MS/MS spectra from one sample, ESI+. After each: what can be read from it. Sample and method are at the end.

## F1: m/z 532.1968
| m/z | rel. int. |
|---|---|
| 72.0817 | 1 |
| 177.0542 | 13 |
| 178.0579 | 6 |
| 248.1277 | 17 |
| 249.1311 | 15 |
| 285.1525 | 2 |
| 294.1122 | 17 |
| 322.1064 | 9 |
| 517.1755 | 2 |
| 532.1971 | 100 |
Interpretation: No annotation. RT = 5.2 min

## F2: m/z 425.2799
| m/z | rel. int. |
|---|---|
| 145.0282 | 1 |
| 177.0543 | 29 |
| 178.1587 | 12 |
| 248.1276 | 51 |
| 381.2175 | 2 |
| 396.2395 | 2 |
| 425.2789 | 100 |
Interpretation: Composition C26H37N2O3+; not identified further. RT = 5.2 min.
Peak formulas, by exact mass: 425.2789 = C26H37N2O3+ (precursor); 248.1276 = C14H18NO3+ loss of C12H19N; 178.1587 = C12H20N+

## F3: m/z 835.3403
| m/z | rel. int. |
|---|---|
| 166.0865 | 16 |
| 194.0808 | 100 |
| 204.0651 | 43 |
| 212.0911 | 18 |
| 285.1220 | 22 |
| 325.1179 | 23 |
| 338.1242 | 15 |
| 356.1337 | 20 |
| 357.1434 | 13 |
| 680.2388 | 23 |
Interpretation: Unknown. RT = 5.2 min

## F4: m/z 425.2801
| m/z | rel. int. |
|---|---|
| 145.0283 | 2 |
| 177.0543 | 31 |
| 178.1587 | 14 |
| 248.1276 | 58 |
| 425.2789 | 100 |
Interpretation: Composition C26H37N2O3+; not identified further. RT = 5.2 min.
Peak formulas, by exact mass: 425.2789 = C26H37N2O3+ (precursor); 248.1276 = C14H18NO3+ loss of C12H19N; 178.1587 = C12H20N+

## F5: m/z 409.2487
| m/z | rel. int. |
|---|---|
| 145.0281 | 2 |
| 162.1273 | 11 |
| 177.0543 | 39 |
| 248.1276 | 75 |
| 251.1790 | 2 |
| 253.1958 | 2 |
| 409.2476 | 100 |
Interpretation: Composition C25H33N2O3+; not identified further. RT = 5.2 min.
Peak formulas, by exact mass: 409.2476 = C25H33N2O3+ (precursor); 248.1276 = C14H18NO3+ loss of C11H15N; 162.1273 = C11H16N+

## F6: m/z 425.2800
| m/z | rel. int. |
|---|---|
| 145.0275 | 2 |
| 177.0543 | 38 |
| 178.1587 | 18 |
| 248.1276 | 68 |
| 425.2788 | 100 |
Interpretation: Composition C26H37N2O3+; not identified further. RT = 5.2 min.
Peak formulas, by exact mass: 425.2788 = C26H37N2O3+ (precursor); 248.1276 = C14H18NO3+ loss of C12H19N; 178.1587 = C12H20N+

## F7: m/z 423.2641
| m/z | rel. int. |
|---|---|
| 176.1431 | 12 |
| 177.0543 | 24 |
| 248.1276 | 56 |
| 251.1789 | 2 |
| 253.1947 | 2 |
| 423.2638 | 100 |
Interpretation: C26H35N2O3+; most likely C26H34N2O3 as [M+H]+. No structure assigned. Class: Piperidines. RT = 5.2 min.
Peak formulas, by exact mass: 423.2638 = C26H35N2O3+ (precursor); 248.1276 = C14H18NO3+ loss of C12H17N; 176.1431 = C12H18N+

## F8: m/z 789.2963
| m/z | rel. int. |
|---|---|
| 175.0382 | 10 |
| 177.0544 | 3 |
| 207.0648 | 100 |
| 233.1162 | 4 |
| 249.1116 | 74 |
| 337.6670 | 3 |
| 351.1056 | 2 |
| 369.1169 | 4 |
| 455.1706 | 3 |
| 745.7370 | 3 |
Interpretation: C39H49O17+; most likely C39H48O17 as [M+H]+. No structure assigned. Class: Lignan glycosides. RT = 5.2 min.
Peak formulas, by exact mass: 249.1116 = C14H17O4+; 207.0648 = C11H11O4+; 175.0382 = C10H7O3+
Candidates for C39H48O17 [M+H]+, with the chance of each: COc1cc(C=CC(=O)OCC2OC(OCC3C(CO)Cc4cc(OC)c(O)c(OC)c4C3c3cc(OC)c(O)c(OC)c3)C(O)C(O)C2O)cc(OC)c1O 0.48; COc1cc(C=CC(=O)OCC2OC(OCC3C(Cc4cc(OC)c(O)c(OC)c4)COC3c3cc(OC)c(O)c(OC)c3)C(O)C(O)C2O)cc(OC)c1O 0.06; COc1cc(C=CC(=O)OCC2OC(OCC3C(OC)Cc4cc(OC)c(O)c(OC)c4C3c3cc(OC)c(O)c(OC)c3)C(O)C(O)C2O)cc(OC)c1O 0.06; none of these 0.40

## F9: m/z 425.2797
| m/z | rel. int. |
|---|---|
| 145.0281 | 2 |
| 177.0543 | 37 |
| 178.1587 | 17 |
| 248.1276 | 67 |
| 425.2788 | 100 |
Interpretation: Composition C26H37N2O3+; not identified further. RT = 5.2 min.
Peak formulas, by exact mass: 425.2788 = C26H37N2O3+ (precursor); 248.1276 = C14H18NO3+ loss of C12H19N; 178.1587 = C12H20N+

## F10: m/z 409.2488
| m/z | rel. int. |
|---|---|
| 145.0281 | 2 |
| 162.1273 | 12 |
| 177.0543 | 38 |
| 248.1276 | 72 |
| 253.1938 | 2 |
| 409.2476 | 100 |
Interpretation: Composition C25H33N2O3+; not identified further. RT = 5.3 min.
Peak formulas, by exact mass: 409.2476 = C25H33N2O3+ (precursor); 248.1276 = C14H18NO3+ loss of C11H15N; 162.1273 = C11H16N+

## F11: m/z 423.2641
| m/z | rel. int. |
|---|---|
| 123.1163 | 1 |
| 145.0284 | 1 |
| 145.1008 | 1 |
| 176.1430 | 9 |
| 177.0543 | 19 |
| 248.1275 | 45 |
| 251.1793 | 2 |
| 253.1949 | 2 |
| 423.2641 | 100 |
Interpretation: C26H35N2O3+; most likely C26H34N2O3 as [M+H]+. No structure assigned. Class: Piperidines. RT = 5.3 min.
Peak formulas, by exact mass: 423.2641 = C26H35N2O3+ (precursor); 251.1793 = C19H23+ loss of C7H12N2O3; 248.1275 = C14H18NO3+ loss of C12H17N; 176.1430 = C12H18N+

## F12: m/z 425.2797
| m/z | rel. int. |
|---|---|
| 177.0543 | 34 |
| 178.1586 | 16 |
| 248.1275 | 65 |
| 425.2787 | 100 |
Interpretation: Composition C26H37N2O3+; not identified further. RT = 5.3 min.
Peak formulas, by exact mass: 425.2787 = C26H37N2O3+ (precursor); 248.1275 = C14H18NO3+ loss of C12H19N; 178.1586 = C12H20N+

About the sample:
Organism: Nandina domestica
Mass spectrometer: Orbitrap Fusion
Study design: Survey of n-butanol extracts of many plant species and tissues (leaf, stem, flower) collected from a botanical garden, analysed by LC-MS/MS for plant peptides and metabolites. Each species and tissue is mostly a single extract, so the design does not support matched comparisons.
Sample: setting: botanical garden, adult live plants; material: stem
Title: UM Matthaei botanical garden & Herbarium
Keywords: Plant peptides
Accession: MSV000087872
